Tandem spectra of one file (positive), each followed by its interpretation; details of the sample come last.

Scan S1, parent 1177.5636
• 85.0288/25 C4H5O2+
• 95.0860/11 C7H11+
• 97.0288/19 C5H5O2+
• 105.0185/49 C3H5O4+
• 107.0857/41 C8H11+
• 109.0285/10 C6H5O2+
• 109.1015/37 C8H13+
• 125.0961/100 C8H13O+
• 127.0389/48
• 133.1005/9
• 145.0493/41
• 147.1170/12
• 149.1314/8
• 161.1323/8
• 173.1324/9
• 185.1328/11 C14H17+
• 187.1485/9
• 189.0395/11 C7H9O6+
• 199.1482/9 C15H19+
• 215.1788/12 C16H23+
• 223.0601/14 C11H11O5+
• 231.0497/42 C9H11O7+
• 241.0701/10 C11H13O6+
• 249.0606/33 C9H13O8+
• 253.1947/11 C19H25+
• 273.0592/23
• 345.0826/17 C14H17O10+
• 361.2875/9
• 363.0907/26
• 379.3000/11 C27H39O+
• 401.3205/16 C30H41+
• 419.3315/60 C30H43O+
• 437.3399/71 C30H45O2+
• 455.3519/19 C30H47O3+
• 581.3851/8
• 746.1454/8
-> Likely formula C56H88O26 ([M+H]+, ion C56H89O26+). Likely class: Prenol lipids. Elutes at 5.1 min.

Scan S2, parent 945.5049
• 73.0289/21 C3H5O2+
• 81.0704/46 C6H9+
• 85.0288/82 C4H5O2+
• 95.0859/44 C7H11+
• 97.0287/40 C5H5O2+
• 105.0700/18 C8H9+
• 107.0857/58 C8H11+
• 109.1013/41 C8H13+
• 115.0392/24 C5H7O3+
• 119.0856/27 C9H11+
• 121.1010/25
• 125.0962/51
• 127.0389/41
• 131.0854/21 C10H11+
• 133.0493/63
• 133.1011/30
• 145.0494/100
• 145.1009/36
• 147.1166/33
• 157.1007/19 C12H13+
• 159.1167/35
• 161.1326/25
• 163.0602/34
• 171.1164/21 C13H15+
• 173.1324/43
• 175.1481/23
• 185.1323/31 C14H17+
• 187.1481/24
• 199.1477/19 C15H19+
• 201.1639/23
• 253.1946/21 C19H25+
• 293.2258/24
• 311.2359/19
• 377.2821/21
• 395.2939/22
• 453.3361/18
-> C47H76O19, [M+H]+: CC(=CCCC(C)C1CC(O)C2(C)C3CCC4C(C)(C)C(OC5OC(COC6OCC(O)C(O)C6O)C(O)C(O)C5O)CCC45CC35CC(O)C12C)C(=O)OC1OC(CO)C(O)C(O)C1O or an isomer (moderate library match). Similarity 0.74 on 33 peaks. Elutes at 5.0 min.

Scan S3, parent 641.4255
• 83.0497/35 C5H7O+
• 95.0859/35 C7H11+
• 99.0808/49 C6H11O+
• 107.0858/23 C8H11+
• 109.1016/32 C8H13+
• 111.0806/28 C7H11O+
• 119.0858/22 C9H11+
• 121.1013/24
• 133.1013/21
• 135.1167/24
• 141.0909/24 C8H13O2+
• 145.1011/29
• 147.1169/25
• 159.1168/37
• 161.1324/30
• 173.1325/35
• 175.1483/25
• 185.1326/25 C14H17+
• 187.1481/25
• 199.1479/25 C15H19+
• 213.1641/22 C16H21+
• 217.1588/25 C15H21O+
• 241.1953/27 C18H25+
• 259.2053/33 C18H27O+
• 281.2260/39 C21H29+
• 287.2363/27 C20H31O+
• 299.2368/66 C21H31O+
• 317.2476/41 C21H33O2+
• 365.2834/45
• 375.2889/100 C24H39O3+
• 383.2942/69
• 401.3046/31 C26H41O3+
• 419.3159/67 C26H43O4+
• 437.3414/38
• 455.3518/41
• 473.3624/27 C30H49O4+
-> Composition C35H61O10+; not identified further. Elutes at 5.3 min.

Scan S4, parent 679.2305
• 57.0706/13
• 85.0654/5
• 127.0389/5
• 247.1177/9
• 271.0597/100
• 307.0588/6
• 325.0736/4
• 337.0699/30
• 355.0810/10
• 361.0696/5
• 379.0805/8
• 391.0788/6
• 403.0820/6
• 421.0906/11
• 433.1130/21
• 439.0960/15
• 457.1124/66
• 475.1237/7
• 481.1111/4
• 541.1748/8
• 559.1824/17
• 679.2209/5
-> Unassigned. Elutes at 5.0 min.

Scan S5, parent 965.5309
• 95.0860/22 C7H11+
• 99.0808/35 C6H11O+
• 107.0860/17 C8H11+
• 109.1014/20 C8H13+
• 111.0807/20 C7H11O+
• 121.1011/19
• 135.1167/16
• 141.0913/17 C8H13O2+
• 145.0494/17
• 145.1012/22
• 147.1168/17
• 159.1168/18
• 175.1475/16
• 185.1322/19 C14H17+
• 187.1480/18
• 199.1476/19 C15H19+
• 217.1590/17 C15H21O+
• 241.1950/19 C18H25+
• 255.2107/16 C19H27+
• 259.2054/24 C18H27O+
• 269.2272/16 C20H29+
• 281.2266/31 C21H29+
• 287.2373/27 C20H31O+
• 299.2368/65 C21H31O+
• 317.2471/33 C21H33O2+
• 335.2567/25
• 339.2667/16
• 365.2838/44 C26H37O+
• 375.2891/100 C24H39O3+
• 383.2941/86 C26H39O2+
• 401.3050/32 C26H41O3+
• 419.3165/79 C26H43O4+
• 437.3409/45 C30H45O2+
• 455.3516/68 C30H47O3+
• 473.3618/50 C30H49O4+
• 491.3724/39 C30H51O5+
-> Composition C47H81O20+; not identified further. Elutes at 5.3 min.

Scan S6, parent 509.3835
• 95.0859/9 C7H11+
• 99.0808/23 C6H11O+
• 107.0857/7 C8H11+
• 109.1014/7 C8H13+
• 111.0808/6 C7H11O+
• 119.0857/6 C9H11+
• 121.1012/9
• 133.1014/7
• 145.1011/11
• 147.1168/9
• 149.1324/6 C11H17+
• 159.1169/15
• 161.1327/10
• 173.1324/9
• 175.1484/7
• 177.1273/7 C12H17O+
• 185.1324/9 C14H17+
• 187.1480/8
• 191.1429/7 C13H19O+
• 199.1478/7 C15H19+
• 203.1430/6 C14H19O+
• 213.1630/6 C16H21+
• 217.1585/14 C15H21O+
• 259.2054/6 C18H27O+
• 281.2256/8
• 287.2372/8 C20H31O+
• 299.2366/16
• 317.2482/9 C21H33O2+
• 353.2837/7
• 365.2834/11
• 371.2951/8
• 375.2891/100 C24H39O3+
• 383.2939/20
• 401.3051/12
• 419.3152/53 C26H43O4+ (C4H10O2 lost)
• 491.3741/9 C30H51O5+ (H2O lost)
-> Likely formula C30H52O6 ([M+H]+, ion C30H53O6+). Elutes at 5.3 min.

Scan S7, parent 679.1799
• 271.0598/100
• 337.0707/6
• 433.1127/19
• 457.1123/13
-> Unknown. Elutes at 5.0 min.

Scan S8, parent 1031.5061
• 81.0704/32 C6H9+
• 85.0290/54 C4H5O2+
• 95.0860/29 C7H11+
• 97.0288/48 C5H5O2+
• 105.0184/74 C3H5O4+
• 105.0702/20 C8H9+
• 107.0857/34 C8H11+
• 109.0287/21 C6H5O2+
• 109.1016/29 C8H13+
• 119.0857/16 C9H11+
• 121.1013/25
• 125.0964/38 C8H13O+
• 127.0391/100
• 133.1012/18
• 135.1168/16
• 145.0497/56
• 145.1013/23
• 147.1169/18
• 157.1013/18 C12H13+
• 159.0285/15 C6H7O5+
• 159.1171/20
• 171.1172/19 C13H15+
• 173.1322/40
• 185.1323/21 C14H17+
• 199.1483/18 C15H19+
• 213.0390/15 C9H9O6+
• 223.0595/18 C11H11O5+
• 231.0499/46 C9H11O7+
• 249.0608/21 C9H13O8+
• 273.0594/36
• 345.0822/19 C14H17O10+
• 363.0925/25 C14H19O11+
• 377.2838/21 C27H37O+
• 395.2951/22 C27H39O2+
• 453.3363/16 C30H45O3+
• 985.4578/30
-> Composition C50H79O22+; not identified further. Elutes at 5.2 min.

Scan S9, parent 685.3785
• 73.0290/6 C3H5O2+
• 85.0289/14 C4H5O2+
• 95.0860/7 C7H11+
• 97.0288/11 C5H5O2+
• 99.0809/8 C6H11O+
• 107.0859/6 C8H11+
• 115.0391/8 C5H7O3+
• 119.0858/5 C9H11+
• 127.0391/6
• 133.0496/12 C5H9O4+
• 135.0804/5 C9H11O+
• 145.0497/8
• 145.1011/6
• 147.1166/5
• 149.0958/6 C10H13O+
• 157.1013/5 C12H13+
• 159.1166/6
• 173.1324/5
• 185.1322/6 C14H17+
• 189.1639/10 C14H21+
• 199.1483/7 C15H19+
• 201.1637/20
• 213.1638/6 C16H21+
• 215.1793/8 C16H23+
• 253.1953/6 C19H25+
• 255.2109/7 C19H27+
• 279.2111/5 C21H27+
• 293.2264/8 C22H29+
• 295.2419/43 C22H31+
• 297.2209/14 C21H29O+
• 319.2417/13 C24H31+
• 325.2518/8 C23H33O+
• 337.2523/100 C24H33O+
• 355.2629/39 C24H35O2+
• 373.2730/13 C24H37O3+
• 391.2836/16 C24H39O4+
-> Likely formula C35H56O13 ([M+H]+, ion C35H57O13+). Elutes at 5.3 min.

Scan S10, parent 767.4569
• 73.0289/6 C3H5O2+
• 81.0706/8 C6H9+
• 95.0859/9 C7H11+
• 97.0288/6 C5H5O2+
• 107.0858/49 C8H11+
• 109.1015/37 C8H13+
• 115.0390/6 C5H7O3+
• 119.0857/5 C9H11+
• 121.1013/9
• 125.0962/100 C8H13O+
• 133.1013/9
• 135.1168/6
• 145.1012/7
• 147.1167/8
• 159.1167/10
• 161.1322/7
• 171.1170/7 C13H15+
• 173.1324/10
• 185.1322/7 C14H17+
• 189.1639/5 C14H21+
• 199.1482/7 C15H19+
• 201.1641/8
• 215.1794/8 C16H23+
• 227.1783/6
• 295.2419/7 C22H31+
• 313.2535/5 C22H33O+
• 329.1377/9 C19H21O5+
• 330.1410/9
• 361.2894/8 C27H37+
• 379.2986/9 C27H39O+
• 390.1626/7
• 401.3201/6 C30H41+
• 407.3310/6 C29H43O+
• 419.3312/30 C30H43O+
• 437.3403/28 C30H45O2+
• 455.3521/9 C30H47O3+
-> Composition C41H67O13+; not identified further. Elutes at 5.0 min.

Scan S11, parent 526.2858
• 81.0704/8 C6H9+
• 95.0859/13 C7H11+
• 105.0550/4
• 119.0857/5
• 133.0494/14 C5H9O4+
• 133.1011/5
• 137.1326/4 C10H17+
• 151.0600/5
• 161.1323/46
• 179.1429/100 C12H19O+
• 197.1534/26 C12H21O2+
• 311.1849/30
• 329.1955/20 C17H29O6+
-> Level 3: related to the [M+NH4]+ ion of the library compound, CC(C=CC1(O)C(C)CC(=O)CC1(C)C)OC1OC(COC2OCC(O)C(O)C2O)C(O)C(O)C1O, with -C (-12.0000 Da). That gives C23H40O12 ([M+NH4]+). Treat the relationship as a lead only. Elutes at 5.1 min.

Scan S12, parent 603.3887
• 73.0290/33 C3H5O2+
• 81.0704/28 C6H9+
• 93.0701/17 C7H9+
• 95.0859/40 C7H11+
• 107.0857/69 C8H11+
• 109.1014/73 C8H13+
• 119.0858/22 C9H11+
• 121.1013/37
• 123.1171/26 C9H15+
• 125.0961/100 C8H13O+
• 131.0853/20 C10H11+
• 133.1010/26
• 135.1167/25
• 145.1011/33
• 147.1166/35
• 157.1015/17 C12H13+
• 159.1168/41
• 161.1325/27
• 171.1165/22 C13H15+
• 173.1324/43
• 175.1478/19
• 185.1325/29 C14H17+
• 187.1484/24
• 197.1326/20 C15H17+
• 199.1482/23 C15H19+
• 213.1634/25 C16H21+
• 309.2203/24 C22H29O+
• 313.2166/17 C21H29O2+
• 327.2316/55 C22H31O2+
• 369.2785/18 C25H37O2+
• 395.2950/28 C27H39O2+
• 417.3143/19
• 435.3254/46 C30H43O2+
• 453.3363/57 C30H45O3+
• 471.3489/24 C30H47O4+
• 603.3889/26 precursor
-> Composition C35H55O8+; not identified further. Elutes at 5.1 min.

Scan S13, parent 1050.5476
• 85.0290/45 C4H5O2+
• 95.0858/10 C7H11+
• 97.0287/34 C5H5O2+
• 99.0808/19 C6H11O+
• 105.0186/23 C3H5O4+
• 109.1013/26 C8H13+
• 115.0391/14 C5H7O3+
• 123.1169/14 C9H15+
• 127.0389/60
• 133.0496/31 C5H9O4+
• 145.0495/69
• 151.1116/24 C10H15O+
• 163.0600/27 C6H11O5+
• 185.1323/11 C14H17+
• 213.0388/10 C9H9O6+
• 223.0601/17 C11H11O5+
• 231.0502/31 C9H11O7+
• 241.0695/17
• 249.0603/16 C9H13O8+
• 259.0815/22 C11H15O7+
• 273.0596/18 C11H13O8+
• 295.1025/22 C11H19O9+
• 295.2424/24 C22H31+
• 319.2423/17 C24H31+
• 337.2528/100 C24H33O+
• 345.0816/11 C14H17O10+
• 355.2632/53 C24H35O2+
• 363.0914/22 C14H19O11+
• 373.2727/10 C24H37O3+
• 391.2842/78 C24H39O4+
• 419.3310/13 C30H43O+
• 441.2619/13
• 477.2842/89 C27H41O7+
• 523.3409/12
• 609.3226/13
• 746.2891/11 C33H48NO18+
-> Likely formula C50H80O22 ([M+NH4]+, ion C50H84NO22+). Elutes at 5.4 min.

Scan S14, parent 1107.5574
• 81.0703/25 C6H9+
• 85.0289/64 C4H5O2+
• 95.0859/29 C7H11+
• 97.0288/27 C5H5O2+
• 107.0858/37 C8H11+
• 109.1015/32 C8H13+
• 115.0391/22 C5H7O3+
• 119.0856/13 C9H11+
• 121.1013/18
• 125.0962/41 C8H13O+
• 127.0391/42
• 131.0858/12 C10H11+
• 133.0495/36 C5H9O4+
• 133.1009/20
• 145.0495/100
• 145.1009/21
• 147.1167/24
• 159.1167/25
• 161.1319/15
• 163.0600/51 C6H11O5+
• 171.1165/14 C13H15+
• 173.1322/37
• 175.1480/13
• 185.1329/16 C14H17+
• 187.1481/18
• 199.1482/14 C15H19+
• 201.1633/13
• 259.0808/24 C11H15O7+
• 295.1014/25 C11H19O9+
• 325.1125/25 C12H21O10+
• 377.2824/23
• 395.2946/32 C27H39O2+
• 419.3315/15 C30H43O+
• 435.3245/15 C30H43O2+
• 437.3411/14 C30H45O2+
• 453.3364/21 C30H45O3+
-> Composition C53H87O24+; not identified further. Elutes at 5.1 min.

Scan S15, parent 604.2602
• 163.0388/8 C9H7O3+
• 189.0909/6 C12H13O2+
• 195.0651/12 C10H11O4+
• 203.1065/6 C13H15O2+
• 207.0650/17 C11H11O4+
• 231.1014/100 C14H15O3+
• 263.1276/16 C15H19O4+
-> Likely formula C27H38O14 ([M+NH4]+, ion C27H42NO14+). Likely class: Organooxygen compounds. Elutes at 5.2 min.

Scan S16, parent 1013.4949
• 81.0704/15 C6H9+
• 85.0289/42 C4H5O2+
• 95.0860/17 C7H11+
• 97.0287/33 C5H5O2+
• 105.0185/62 C3H5O4+
• 107.0858/55 C8H11+
• 109.0287/21 C6H5O2+
• 109.1015/24 C8H13+
• 121.1013/10
• 123.1168/16 C9H15+
• 125.0962/100 C8H13O+
• 127.0391/73
• 133.1011/10
• 145.0496/47
• 145.1009/13
• 147.1170/14
• 159.0288/10 C6H7O5+
• 159.1169/13
• 161.1325/11
• 173.1323/12
• 185.1323/10 C14H17+
• 189.0390/12 C7H9O6+
• 213.0393/11 C9H9O6+
• 213.1638/10 C16H21+
• 231.0495/37 C9H11O7+
• 249.0606/14 C9H13O8+
• 273.0599/24 C11H13O8+
• 313.2163/31 C21H29O2+
• 345.0824/11 C14H17O10+
• 363.0921/10 C14H19O11+
• 377.2831/12 C27H37O+
• 395.2948/10 C27H39O2+
• 417.3149/18 C30H41O+
• 435.3269/36 C30H43O2+
• 453.3360/28 C30H45O3+
• 471.3462/10 C30H47O4+
-> Composition C50H77O21+; not identified further. Elutes at 5.1 min.

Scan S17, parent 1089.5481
• 85.0289/58 C4H5O2+
• 95.0859/17 C7H11+
• 97.0288/39 C5H5O2+
• 107.0859/16 C8H11+
• 109.1017/12 C8H13+
• 115.0391/20 C5H7O3+
• 121.1013/17
• 125.0963/56 C8H13O+
• 127.0390/36
• 133.0497/37 C5H9O4+
• 133.1011/12
• 135.1167/11
• 139.1115/12 C9H15O+
• 145.0495/67
• 145.1010/18
• 147.1168/16
• 159.1166/18
• 161.1321/13
• 163.0600/26 C6H11O5+
• 171.1170/11 C13H15+
• 173.1326/20
• 185.1326/19 C14H17+
• 187.1486/13
• 199.1476/12 C15H19+
• 201.1638/12
• 203.1434/19 C14H19O+
• 213.1640/16 C16H21+
• 231.1740/16 C16H23O+
• 259.0811/13 C11H15O7+
• 333.2564/20
• 377.2835/32 C27H37O+
• 399.3043/14 C30H39+
• 405.3149/24 C29H41O+
• 417.3150/89 C30H41O+
• 435.3256/100 C30H43O2+
• 453.3360/65 C30H45O3+
-> Composition C53H85O23+; not identified further. Elutes at 5.1 min.

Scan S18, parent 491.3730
• 83.0497/65 C5H7O+
• 95.0859/52 C7H11+
• 99.0808/84 C6H11O+
• 107.0857/35 C8H11+
• 109.1015/45 C8H13+
• 111.0806/41 C7H11O+
• 121.1013/39
• 133.1013/28
• 135.1169/40
• 141.0908/35 C8H13O2+
• 145.1013/45
• 147.1167/37
• 149.1324/29 C11H17+
• 159.1016/39 C8H15O3+
• 159.1168/56
• 161.1322/42
• 171.1166/30 C13H15+
• 173.1326/54
• 177.1278/29 C12H17O+
• 185.1323/38 C14H17+
• 187.1482/31
• 199.1481/38 C15H19+
• 217.1585/64 C15H21O+
• 259.2054/30 C18H27O+
• 281.2267/35
• 287.2366/30 C20H31O+
• 299.2367/57 C21H31O+
• 317.2472/48 C21H33O2+
• 365.2830/31
• 375.2890/100 C24H39O3+
• 383.2944/51
• 401.3046/34 C26H41O3+ (C4H10O2 lost)
• 419.3152/65 C26H43O4+ (C4H8O lost)
• 455.3514/48 C30H47O3+ (2 H2O lost)
• 473.3619/29 C30H49O4+ (H2O lost)
• 491.3725/41 precursor
-> Composition C30H51O5+; not identified further. Elutes at 5.3 min.

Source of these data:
Source: Thalictrum dioicum
Instrument: Orbitrap Fusion
Material: leaf
Setting: botanical garden, adult live plants
Data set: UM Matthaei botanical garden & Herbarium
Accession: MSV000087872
